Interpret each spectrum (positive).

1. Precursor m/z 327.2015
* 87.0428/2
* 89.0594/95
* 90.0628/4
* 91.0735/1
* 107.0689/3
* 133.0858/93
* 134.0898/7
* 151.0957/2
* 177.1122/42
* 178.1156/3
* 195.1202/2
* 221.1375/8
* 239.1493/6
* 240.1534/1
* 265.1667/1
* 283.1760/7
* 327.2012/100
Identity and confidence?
Ion formula C14H31O8+; adduct and structure open. Class: Organooxygen compounds. Observed at 2.3 min.
Peaks:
  89.0594 = C4H9O2+
  221.1375 = C10H21O5+
  239.1493 = C10H23O6+
  283.1760 = C12H27O7+
  327.2012 = precursor

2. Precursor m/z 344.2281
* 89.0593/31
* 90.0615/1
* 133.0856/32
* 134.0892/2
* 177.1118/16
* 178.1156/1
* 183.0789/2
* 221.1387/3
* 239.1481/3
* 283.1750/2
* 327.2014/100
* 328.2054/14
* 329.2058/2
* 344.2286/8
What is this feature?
C14H30O8, seen as [M+NH4]+; assigned to heptaethylene glycol, OCCOCCOCCOCCOCCOCCOCCO. Class: Organooxygen compounds. Observed at 2.3 min.
Peaks:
  89.0593 = C4H9O2+
  327.2014 = C14H31O8+
  344.2286 = precursor
Possible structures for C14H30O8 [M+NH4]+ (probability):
  0.97 heptaethylene glycol, OCCOCCOCCOCCOCCOCCOCCO
  0.03 not listed

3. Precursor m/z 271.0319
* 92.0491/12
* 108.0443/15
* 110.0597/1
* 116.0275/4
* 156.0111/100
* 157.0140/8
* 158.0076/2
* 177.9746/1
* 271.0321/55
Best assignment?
[M+H]+ of sulfamethizole (C9H10N4O2S2); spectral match. Cc1nnc(NS(=O)(=O)c2ccc(N)cc2)s1. Belongs to Benzenoids > Benzene and substituted derivatives. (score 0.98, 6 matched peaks). Observed at 2.5 min.
Peaks:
  92.0491 = C6H6N+
  108.0443 = C6H6NO+
  116.0275 = C3H6N3S+
  156.0111 = C6H6NO2S+
  271.0321 = precursor

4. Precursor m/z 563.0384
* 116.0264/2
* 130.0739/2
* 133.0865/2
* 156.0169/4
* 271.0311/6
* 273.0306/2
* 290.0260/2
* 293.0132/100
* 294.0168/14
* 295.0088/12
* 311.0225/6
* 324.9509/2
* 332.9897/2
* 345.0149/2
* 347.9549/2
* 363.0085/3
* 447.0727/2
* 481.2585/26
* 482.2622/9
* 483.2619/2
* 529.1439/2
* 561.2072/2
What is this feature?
No annotation. Observed at 2.5 min.

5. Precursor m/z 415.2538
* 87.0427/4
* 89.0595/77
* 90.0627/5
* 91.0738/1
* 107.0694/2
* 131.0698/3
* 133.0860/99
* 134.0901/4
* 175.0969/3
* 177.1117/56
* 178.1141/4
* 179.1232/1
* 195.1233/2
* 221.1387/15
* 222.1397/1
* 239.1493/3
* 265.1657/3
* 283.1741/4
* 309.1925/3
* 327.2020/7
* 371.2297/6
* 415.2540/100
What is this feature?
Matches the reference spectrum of Nonaethylene glycol. Formula C18H38O10, ion [M+H]+, structure OCCOCCOCCOCCOCCOCCOCCOCCOCCO. (Organic oxygen compounds / Organooxygen compounds). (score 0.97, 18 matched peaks). Observed at 2.6 min.
Peaks:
  89.0595 = C4H9O2+
  107.0694 = C4H11O3+
  131.0698 = C6H11O3+
  175.0969 = C8H15O4+
  195.1233 = C8H19O5+
  221.1387 = C10H21O5+
  239.1493 = C10H23O6+
  265.1657 = C12H25O6+
  283.1741 = C12H27O7+
  327.2020 = C14H31O8+
  415.2540 = precursor

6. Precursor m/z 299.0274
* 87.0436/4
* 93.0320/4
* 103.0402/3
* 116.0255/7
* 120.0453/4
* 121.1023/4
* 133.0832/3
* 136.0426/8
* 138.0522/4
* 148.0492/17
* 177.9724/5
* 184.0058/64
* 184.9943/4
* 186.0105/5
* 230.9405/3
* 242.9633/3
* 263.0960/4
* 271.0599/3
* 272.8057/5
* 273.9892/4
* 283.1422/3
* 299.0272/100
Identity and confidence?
C10H11N4O3S2+; most likely C10H10N4O3S2 as [M+H]+. No structure assigned. Class: Benzene and substituted derivatives. Observed at 2.7 min.
Peaks:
  87.0436 = C4H7O2+
  148.0492 = C7H6N3O+
  184.0058 = C7H6NO3S+
  184.9943 = C5H5N4S2+
  299.0272 = precursor
Possible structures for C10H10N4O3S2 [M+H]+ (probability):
  0.22 Cc1nnc(NS(=O)(=O)c2ccc(NC=O)cc2)s1 (in silico)
  0.78 not listed

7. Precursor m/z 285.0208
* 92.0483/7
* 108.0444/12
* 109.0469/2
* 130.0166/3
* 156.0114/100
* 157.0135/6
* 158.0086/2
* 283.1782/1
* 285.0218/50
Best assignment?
C10H9ClN4O2S, seen as [M+H]+; assigned to Sulfachloropyridazine, Nc1ccc(S(=O)(=O)Nc2ccc(Cl)nn2)cc1. Class: Benzene and substituted derivatives. Observed at 2.8 min.
Peaks:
  92.0483 = C6H6N+
  108.0444 = C6H6NO+
  156.0114 = C6H6NO2S+
  285.0218 = precursor
Possible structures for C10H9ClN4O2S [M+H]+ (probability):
  0.91 Sulfachloropyridazine, Nc1ccc(S(=O)(=O)Nc2ccc(Cl)nn2)cc1
  0.04 Sulfaclozine, Nc1ccc(S(=O)(=O)Nc2cncc(Cl)n2)cc1
  0.05 not listed

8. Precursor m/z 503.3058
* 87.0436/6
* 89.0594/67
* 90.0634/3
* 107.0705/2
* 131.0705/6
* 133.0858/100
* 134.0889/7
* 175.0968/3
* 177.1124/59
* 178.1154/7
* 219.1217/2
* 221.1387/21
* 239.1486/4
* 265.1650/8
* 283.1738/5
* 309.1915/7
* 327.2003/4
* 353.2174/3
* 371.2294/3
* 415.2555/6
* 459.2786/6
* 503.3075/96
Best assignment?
undecaethylene glycol, C22H46O12, [M+H]+, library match (level 2). SMILES OCCOCCOCCOCCOCCOCCOCCOCCOCCOCCOCCO. Compound class: Organic oxygen compounds / Organooxygen compounds. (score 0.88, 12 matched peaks). Observed at 2.8 min.
Peaks:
  87.0436 = C4H7O2+
  89.0594 = C4H9O2+
  107.0705 = C4H11O3+
  131.0705 = C6H11O3+
  175.0968 = C8H15O4+
  221.1387 = C10H21O5+
  239.1486 = C10H23O6+
  265.1650 = C12H25O6+
  283.1738 = C12H27O7+
  327.2003 = C14H31O8+
  503.3075 = precursor

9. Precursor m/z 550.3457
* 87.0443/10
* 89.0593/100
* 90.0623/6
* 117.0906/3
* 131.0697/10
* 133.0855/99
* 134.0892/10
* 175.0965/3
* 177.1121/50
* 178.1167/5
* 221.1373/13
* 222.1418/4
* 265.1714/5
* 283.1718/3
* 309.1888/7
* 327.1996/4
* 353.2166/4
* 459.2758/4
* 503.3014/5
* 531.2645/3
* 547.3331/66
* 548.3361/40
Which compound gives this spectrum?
C23H52NO13+; most likely C23H48O13 as [M+NH4]+. No structure assigned. Class: Organooxygen compounds. Observed at 2.9 min.
Peaks:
  87.0443 = C4H7O2+
  89.0593 = C4H9O2+
  131.0697 = C6H11O3+
  221.1373 = C10H21O5+
Possible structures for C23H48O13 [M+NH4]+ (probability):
  0.06 OCCOCCOCCOCCOCCOCCOCCOCCOCCOCCOCCOCO (in silico)
  0.05 OCCOCCOCCOCCOCCOCCOCCOCCOCCOCCOCC(O)CO (in silico)
  0.89 not listed

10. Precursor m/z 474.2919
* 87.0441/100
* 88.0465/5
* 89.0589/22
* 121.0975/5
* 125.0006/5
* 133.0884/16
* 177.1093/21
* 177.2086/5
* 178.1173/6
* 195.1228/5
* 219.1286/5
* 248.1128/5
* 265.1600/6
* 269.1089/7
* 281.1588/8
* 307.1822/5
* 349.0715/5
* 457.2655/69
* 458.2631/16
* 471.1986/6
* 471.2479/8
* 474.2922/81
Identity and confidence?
C20H44NO11+; most likely C20H40O11 as [M+NH4]+. No structure assigned. Class: Organooxygen compounds. Observed at 3.0 min.
Peaks:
  87.0441 = C4H7O2+
  89.0589 = C4H9O2+
  195.1228 = C8H19O5+
  248.1128 = C10H18NO6+
  281.1588 = C12H25O7+
  457.2655 = C20H41O11+
  474.2922 = precursor
Possible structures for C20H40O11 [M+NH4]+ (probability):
  0.20 CC(=O)OCCOCCOCCOCCOCCOCCOCCOCCOCCO (in silico)
  0.80 not listed

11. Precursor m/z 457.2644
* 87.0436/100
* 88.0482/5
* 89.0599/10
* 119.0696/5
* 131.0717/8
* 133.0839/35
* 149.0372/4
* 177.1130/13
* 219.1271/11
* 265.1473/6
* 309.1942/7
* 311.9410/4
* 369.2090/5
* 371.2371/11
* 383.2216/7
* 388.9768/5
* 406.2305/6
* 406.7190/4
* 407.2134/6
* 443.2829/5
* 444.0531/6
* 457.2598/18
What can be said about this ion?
Ion formula C20H41O11+; adduct and structure open. Observed at 3.0 min.
Peaks:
  87.0436 = C4H7O2+
  89.0599 = C4H9O2+
  119.0696 = C5H11O3+
  369.2090 = C16H33O9+
  457.2598 = precursor
Possible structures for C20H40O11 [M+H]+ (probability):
  0.06 COC(=O)CCOCCOCCOCCOCCOCCOCCOCCOCCO
  0.05 CC(=O)OCCOCCOCCOCCOCCOCCOCCOCCOCCO (in silico)
  0.89 not listed

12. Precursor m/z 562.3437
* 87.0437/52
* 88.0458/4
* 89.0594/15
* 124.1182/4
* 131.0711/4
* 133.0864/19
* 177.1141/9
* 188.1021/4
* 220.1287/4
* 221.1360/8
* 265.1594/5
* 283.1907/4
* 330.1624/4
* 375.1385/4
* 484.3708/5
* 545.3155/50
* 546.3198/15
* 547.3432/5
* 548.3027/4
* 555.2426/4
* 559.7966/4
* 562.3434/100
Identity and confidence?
C24H52NO13+; most likely C24H48O13 as [M+NH4]+. No structure assigned. Class: Organooxygen compounds. Observed at 3.2 min.
Peaks:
  87.0437 = C4H7O2+
  89.0594 = C4H9O2+
  265.1594 = C19H21O+
  283.1907 = C16H27O4+
  545.3155 = C24H49O13+
  562.3434 = precursor
Possible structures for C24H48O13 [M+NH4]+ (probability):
  0.21 CC(=O)OCCOCCOCCOCCOCCOCCOCCOCCOCCOCCOCCO (in silico)
  0.79 not listed

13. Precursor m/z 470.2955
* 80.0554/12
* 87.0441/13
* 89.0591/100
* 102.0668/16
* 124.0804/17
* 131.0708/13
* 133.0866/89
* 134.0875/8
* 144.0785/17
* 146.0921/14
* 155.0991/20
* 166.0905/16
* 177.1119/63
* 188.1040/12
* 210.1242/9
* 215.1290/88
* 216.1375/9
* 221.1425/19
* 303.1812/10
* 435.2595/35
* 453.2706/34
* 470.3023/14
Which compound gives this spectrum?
Ion formula C21H44NO10+; adduct and structure open. Observed at 3.7 min.
Peaks:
  87.0441 = C4H7O2+
  89.0591 = C4H9O2+
  131.0708 = C6H11O3+
  215.1290 = C14H17NO+•
  216.1375 = C14H18NO+
  435.2595 = C21H39O9+
  453.2706 = C21H41O10+

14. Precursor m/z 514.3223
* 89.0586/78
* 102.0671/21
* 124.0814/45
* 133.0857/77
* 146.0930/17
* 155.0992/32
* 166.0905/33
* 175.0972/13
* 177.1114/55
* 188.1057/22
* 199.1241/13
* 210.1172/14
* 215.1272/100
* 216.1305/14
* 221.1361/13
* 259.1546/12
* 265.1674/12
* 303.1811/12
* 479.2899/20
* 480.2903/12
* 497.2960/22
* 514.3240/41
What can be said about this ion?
Ion formula C23H48NO11+; adduct and structure open. Observed at 3.8 min.
Peaks:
  89.0586 = C4H9O2+
  175.0972 = C8H15O4+
  188.1057 = C12H14NO+
  215.1272 = C11H19O4+
  259.1546 = C13H23O5+
  265.1674 = C15H23NO3+•
  497.2960 = C23H45O11+
  514.3240 = precursor

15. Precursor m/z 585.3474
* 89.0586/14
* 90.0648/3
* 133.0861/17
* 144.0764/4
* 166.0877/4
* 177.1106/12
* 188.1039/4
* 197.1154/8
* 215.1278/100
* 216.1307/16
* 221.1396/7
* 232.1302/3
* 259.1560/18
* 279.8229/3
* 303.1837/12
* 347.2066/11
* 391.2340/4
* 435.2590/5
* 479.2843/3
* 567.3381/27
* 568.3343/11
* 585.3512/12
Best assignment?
C27H53O13+; most likely C27H52O13 as [M+H]+. No structure assigned. Observed at 3.9 min.
Peaks:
  89.0586 = C4H9O2+
  215.1278 = C11H19O4+
  347.2066 = C17H31O7+
  391.2340 = C19H35O8+
  435.2590 = C21H39O9+
  567.3381 = C27H51O12+
  585.3512 = precursor
Possible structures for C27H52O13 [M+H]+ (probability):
  0.17 O=C(O)CCCCCCCC(=O)OCCOCCOCCOCCOCCOCCOCCOCCOCCO (in silico)
  0.04 O=C(CCCCCCCC(=O)OCCOCCOCCOCCOCCO)OCCOCCOCCOCCO (in silico)
  0.79 not listed

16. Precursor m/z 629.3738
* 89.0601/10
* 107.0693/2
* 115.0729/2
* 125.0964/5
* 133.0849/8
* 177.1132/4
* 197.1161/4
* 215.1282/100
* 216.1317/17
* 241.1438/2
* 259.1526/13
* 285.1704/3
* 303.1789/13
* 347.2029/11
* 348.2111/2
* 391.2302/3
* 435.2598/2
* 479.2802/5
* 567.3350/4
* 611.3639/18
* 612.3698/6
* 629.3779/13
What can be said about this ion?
C29H57O14+; most likely C29H56O14 as [M+H]+. No structure assigned. Observed at 3.9 min.
Peaks:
  89.0601 = C4H9O2+
  125.0964 = C8H13O+
  215.1282 = C11H19O4+
  259.1526 = C13H23O5+
  303.1789 = C15H27O6+
  611.3639 = C29H55O13+
  629.3779 = precursor
Possible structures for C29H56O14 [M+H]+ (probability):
  0.20 O=C(O)CCCCCCCC(=O)OCCOCCOCCOCCOCCOCCOCCOCCOCCOCCO (in silico)
  0.80 not listed

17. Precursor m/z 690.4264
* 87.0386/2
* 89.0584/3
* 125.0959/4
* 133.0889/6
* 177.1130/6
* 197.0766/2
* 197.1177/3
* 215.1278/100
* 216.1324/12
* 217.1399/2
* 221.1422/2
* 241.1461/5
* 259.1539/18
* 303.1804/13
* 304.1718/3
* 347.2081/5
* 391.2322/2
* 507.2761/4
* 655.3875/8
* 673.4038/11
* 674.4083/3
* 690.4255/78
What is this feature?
C31H64NO15+; most likely C31H60O15 as [M+NH4]+. No structure assigned. Observed at 3.9 min.
Peaks:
  125.0959 = C8H13O+
  215.1278 = C11H19O4+
  259.1539 = C13H23O5+
  303.1804 = C15H27O6+
  655.3875 = C31H59O14+
  690.4255 = precursor
Possible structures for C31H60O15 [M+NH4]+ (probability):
  0.19 O=C(O)CCCCCCCC(=O)OCCOCCOCCOCCOCCOCCOCCOCCOCCOCCOCCO (in silico)
  0.81 not listed

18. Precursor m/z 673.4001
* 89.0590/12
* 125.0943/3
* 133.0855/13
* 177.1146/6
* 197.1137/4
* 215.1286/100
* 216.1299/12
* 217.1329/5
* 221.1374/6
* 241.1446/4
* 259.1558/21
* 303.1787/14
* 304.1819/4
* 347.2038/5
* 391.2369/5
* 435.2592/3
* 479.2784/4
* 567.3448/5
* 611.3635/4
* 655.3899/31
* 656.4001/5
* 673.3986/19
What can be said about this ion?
C31H61O15+; most likely C31H60O15 as [M+H]+. No structure assigned. Observed at 4.0 min.
Peaks:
  89.0590 = C4H9O2+
  215.1286 = C11H19O4+
  221.1374 = C10H21O5+
  303.1787 = C15H27O6+
  347.2038 = C17H31O7+
  611.3635 = C29H55O13+
  655.3899 = C31H59O14+
  673.3986 = precursor
Possible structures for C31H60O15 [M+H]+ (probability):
  0.22 O=C(O)CCCCCCCC(=O)OCCOCCOCCOCCOCCOCCOCCOCCOCCOCCOCCO (in silico)
  0.78 not listed

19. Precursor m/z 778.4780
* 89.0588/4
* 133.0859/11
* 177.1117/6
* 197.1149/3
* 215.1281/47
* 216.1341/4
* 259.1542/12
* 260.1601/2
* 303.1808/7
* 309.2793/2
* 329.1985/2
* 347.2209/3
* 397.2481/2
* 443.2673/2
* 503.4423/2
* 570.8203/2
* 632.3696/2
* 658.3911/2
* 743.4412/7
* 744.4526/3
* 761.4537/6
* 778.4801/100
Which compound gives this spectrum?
C35H72NO17+; most likely C35H68O17 as [M+NH4]+. No structure assigned. Observed at 4.0 min.
Peaks:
  89.0588 = C4H9O2+
  215.1281 = C11H19O4+
  259.1542 = C13H23O5+
  303.1808 = C15H27O6+
  347.2209 = C21H31O4+
  743.4412 = C35H67O16+
  761.4537 = C35H69O17+
  778.4801 = precursor
Possible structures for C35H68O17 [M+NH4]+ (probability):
  0.20 O=C(O)CCCCCCCC(=O)OCCOCCOCCOCCOCCOCCOCCOCCOCCOCCOCCOCCOCCO (in silico)
  0.80 not listed

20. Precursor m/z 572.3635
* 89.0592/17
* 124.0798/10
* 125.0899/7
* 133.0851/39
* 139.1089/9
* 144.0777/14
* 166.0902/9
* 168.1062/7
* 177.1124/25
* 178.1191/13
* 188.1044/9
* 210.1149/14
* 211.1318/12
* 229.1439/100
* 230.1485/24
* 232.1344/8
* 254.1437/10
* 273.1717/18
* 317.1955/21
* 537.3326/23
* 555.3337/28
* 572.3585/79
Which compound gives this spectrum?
C26H54NO12+; most likely C26H50O12 as [M+NH4]+. No structure assigned. Observed at 4.1 min.
Peaks:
  89.0592 = C4H9O2+
  211.1318 = C12H19O3+
  229.1439 = C12H21O4+
  273.1717 = C17H23NO2+•
  555.3337 = C26H51O12+
  572.3585 = precursor
Possible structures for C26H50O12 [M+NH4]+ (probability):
  0.17 O=C(O)CCCCCCCCC(=O)OCCOCCOCCOCCOCCOCCOCCOCCO (in silico)
  0.04 O=C(CCCCCCCCC(=O)OCCOCCOCCOCCO)OCCOCCOCCOCCO
  0.79 not listed

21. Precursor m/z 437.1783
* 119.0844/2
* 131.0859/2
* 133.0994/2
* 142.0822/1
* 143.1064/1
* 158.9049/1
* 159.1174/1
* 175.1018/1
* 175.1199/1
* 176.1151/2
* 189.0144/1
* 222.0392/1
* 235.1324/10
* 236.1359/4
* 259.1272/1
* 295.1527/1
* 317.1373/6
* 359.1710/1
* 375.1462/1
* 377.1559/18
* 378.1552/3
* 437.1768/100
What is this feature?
C20H30NaO9+; most likely C20H30O9 as [M+Na]+. No structure assigned. Class: Carboxylic acids and derivatives. Observed at 4.2 min.
Peaks:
  119.0844 = C9H11+
  131.0859 = C10H11+
  143.1064 = C8H15O2+
  159.1174 = C12H15+
  189.0144 = C8H6NaO4+
  235.1324 = C14H19O3+
  359.1710 = C17H27O8+
  377.1559 = C18H26NaO7+
  437.1768 = precursor
Possible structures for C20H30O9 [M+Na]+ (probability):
  0.11 C=C(CCOC(C)=O)CC1CC(OC(C)=O)C(OC(C)=O)C(CCOC(C)=O)O1
  0.09 CC(=O)OC(C)CC(CC(CC1CC2CC(CC(=O)O2)O1)OC(C)=O)OC(C)=O (in silico)
  0.05 CC(=O)OC(C)CC(CC(CC1CC(OC(C)=O)C=CO1)OC(C)=O)OC(C)=O (in silico)
  0.04 C=CC(CC(COC(C)=O)OC(C)=O)OC(C=C)CC(COC(C)=O)OC(C)=O
  0.71 not listed

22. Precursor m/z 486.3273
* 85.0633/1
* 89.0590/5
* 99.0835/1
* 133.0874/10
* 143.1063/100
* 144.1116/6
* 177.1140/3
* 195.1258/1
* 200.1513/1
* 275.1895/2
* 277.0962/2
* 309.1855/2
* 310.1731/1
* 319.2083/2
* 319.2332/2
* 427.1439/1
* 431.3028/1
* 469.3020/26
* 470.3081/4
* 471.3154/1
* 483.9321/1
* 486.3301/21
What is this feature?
C22H48NO10+; most likely C22H44O10 as [M+NH4]+. No structure assigned. Observed at 4.2 min.
Peaks:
  89.0590 = C4H9O2+
  143.1063 = C8H15O2+
  469.3020 = C22H45O10+
  486.3301 = precursor
Possible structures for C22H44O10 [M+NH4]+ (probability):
  0.45 CCCCCC(=O)OCCOCCOCCOCCOCCOCCOCCOCCO
  0.55 not listed

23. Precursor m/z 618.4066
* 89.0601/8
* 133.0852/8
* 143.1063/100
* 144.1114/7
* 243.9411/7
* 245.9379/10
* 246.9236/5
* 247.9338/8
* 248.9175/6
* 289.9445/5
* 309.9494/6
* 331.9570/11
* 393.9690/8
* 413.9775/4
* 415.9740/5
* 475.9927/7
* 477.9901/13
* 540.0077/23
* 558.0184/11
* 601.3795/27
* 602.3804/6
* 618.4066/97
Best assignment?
C28H60NO13+; most likely C28H56O13 as [M+NH4]+. No structure assigned. Observed at 4.4 min.
Peaks:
  89.0601 = C4H9O2+
  143.1063 = C8H15O2+
  601.3795 = C28H57O13+
  618.4066 = precursor
Possible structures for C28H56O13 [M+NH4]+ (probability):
  0.50 CCCCCC(=O)OCCOCCOCCOCCOCCOCCOCCOCCOCCOCCOCCO
  0.10 CCC(C)(C)C(=O)OCCOCCOCCOCCOCCOCCOCCOCCOCCOCCOCCO
  0.40 not listed

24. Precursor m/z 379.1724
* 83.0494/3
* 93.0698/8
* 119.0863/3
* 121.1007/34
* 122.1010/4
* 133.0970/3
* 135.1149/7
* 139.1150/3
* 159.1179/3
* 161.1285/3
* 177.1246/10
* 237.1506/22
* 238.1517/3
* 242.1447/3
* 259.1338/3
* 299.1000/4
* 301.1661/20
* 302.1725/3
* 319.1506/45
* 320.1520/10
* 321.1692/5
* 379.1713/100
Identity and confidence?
C18H28NaO7+; most likely C18H28O7 as [M+Na]+. No structure assigned. Class: Carboxylic acids and derivatives. Observed at 4.6 min.
Peaks:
  83.0494 = C5H7O+
  93.0698 = C7H9+
  119.0863 = C9H11+
  121.1007 = C9H13+
  259.1338 = C16H19O3+
  319.1506 = C16H24NaO5+
  321.1692 = C18H25O5+
  379.1713 = precursor

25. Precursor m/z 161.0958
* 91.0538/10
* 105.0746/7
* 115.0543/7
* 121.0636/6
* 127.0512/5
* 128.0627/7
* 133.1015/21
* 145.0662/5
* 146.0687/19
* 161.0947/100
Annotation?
Ion formula C11H13O+; adduct and structure open. Observed at 6.0 min.
Peaks:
  91.0538 = C7H7+
  115.0543 = C9H7+
  121.0636 = C8H9O+
  128.0627 = C10H8+•
  161.0947 = precursor

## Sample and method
Organism: Homo sapiens
Mass spectrometer: maXis
Study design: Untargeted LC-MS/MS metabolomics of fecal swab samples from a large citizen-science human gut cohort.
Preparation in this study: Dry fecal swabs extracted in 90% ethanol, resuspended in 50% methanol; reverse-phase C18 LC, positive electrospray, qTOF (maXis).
Material: feces
Extract: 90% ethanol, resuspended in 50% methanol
Data set: AmericanGut3K dataset
